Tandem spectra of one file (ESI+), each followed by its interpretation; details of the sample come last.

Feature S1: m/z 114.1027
strong (>30%): 67.030 70.066 [C4H8N+ loss of CH4N2] 72.081 [C4H10N+ loss of CH2N2] 74.097 [C4H12N+ loss of CN2] 96.081 97.076 [C5H9N2+ loss of NH3] 114.103 [C5H12N3+ precursor]
medium (5-30%): 55.055 [C4H7+ loss of CH5N3] 56.050 [C3H6N+ loss of C2H6N2] 58.066 [C3H8N+ loss of C2H4N2] 59.061 [C2H7N2+ loss of C3H5N] 71.061 [C3H7N2+ loss of C2H5N] 73.040 73.076 [C3H9N2+ loss of C2H3N] 80.050 83.061 [C4H7N2+ loss of CH5N] 84.081 86.060 98.060 98.071 [C4H8N3+ loss of CH4] 98.079 98.097
weak (<5%): 69.045 [C3H5N2+ loss of C2H7N] 82.065 85.076 [C4H9N2+ loss of CH3N]
ID: Composition C5H12N3+; not identified further. Estimated probability 1.00. RT 7.5 min.

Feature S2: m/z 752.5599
strong (>30%): 67.055 [C5H7+] 81.070 [C6H9+] 93.070 [C7H9+] 119.086 [C9H11+] 167.107 [C10H15O2+] 361.274 [C23H37O3+] 392.293 [C20H43NO4P+]
medium (5-30%): 55.055 [C4H7+] 57.070 [C4H9+] 69.034 [C4H5O+] 69.070 [C5H9+] 71.086 [C5H11+] 79.055 [C6H7+] 83.086 [C6H11+] 91.054 [C7H7+] 95.086 [C7H11+] 97.065 [C6H9O+] 105.070 [C8H9+] 107.086 [C8H11+] 109.101 [C8H13+] 111.081 [C7H11O+] 117.070 [C9H9+] 121.101 [C9H13+] 129.055 [C6H9O3+] 131.086 [C10H11+] 133.101 [C10H13+] 135.117 [C10H15+] 143.070 [C7H11O3+] 145.101 [C11H13+] 171.117 [C13H15+] 185.117 [C10H17O3+] 203.180 [C15H23+] 294.316 [C20H40N+] 362.278 389.305 [C25H41O3+] 393.297
ID: Composition C43H79NO7P+; not identified further. Class: Glycerophospholipids. Estimated probability 1.00. RT 7.0 min.

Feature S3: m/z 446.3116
strong (>30%): 125.096 [C8H13O+] 143.070 [C7H11O3+] 167.107 [C10H15O2+] 181.122 [C11H17O2+] 185.118 [C10H17O3+] 199.133 [C11H19O3+]
medium (5-30%): 67.055 [C5H7+] 80.948 81.070 [C6H9+] 87.918 90.977 91.892 93.070 [C7H9+] 107.086 [C8H11+] 107.967 111.081 [C7H11O+] 117.005 118.850 121.101 [C9H13+] 125.060 [C7H9O2+] 132.958 135.117 [C10H15+] 163.112 [C11H15O+] 168.110 182.125 190.957 200.136 203.128 [C10H19O4+] 217.144 [C11H21O4+] 248.781 371.988 377.817
ID: C23H44NO7+; most likely C23H40O7 as [M+NH4]+. No structure assigned. Class: Carboxylic acids and derivatives. Estimated probability 0.97. RT 4.1 min.

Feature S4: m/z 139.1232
strong (>30%): 139.123 [C8H15N2+ precursor]
medium (5-30%): 70.066 [C4H8N+ loss of C4H7N] 74.097 [C4H12N+ loss of C4H3N] 94.065 [C6H8N+ loss of C2H7N] 97.076 [C5H9N2+ loss of C3H6] 98.097 [C6H12N+ loss of C2H3N] 111.092 [C6H11N2+ loss of C2H4] 116.972 122.060
weak (<5%): 56.965 57.935 69.045 [C3H5N2+ loss of C5H10] 72.938 73.029 73.040 80.948 81.034 81.070 [C6H9+ loss of C2H6N2] 83.049 84.081 [C5H10N+ loss of C3H5N] 95.049 95.086 [C7H11+ loss of CH4N2] 96.081 [C6H10N+ loss of C2H5N] 97.065 98.060 98.962 108.044 111.969 112.039 112.051 112.967 113.964 121.040 121.076 122.079 123.993
ID: Composition C8H15N2+; not identified further. Estimated probability 0.96. RT 5.2 min.

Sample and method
MS platform: Q Exactive
Run type: blank
Method: solvent blank
Tags: Human milk, Breastmilk
Accession: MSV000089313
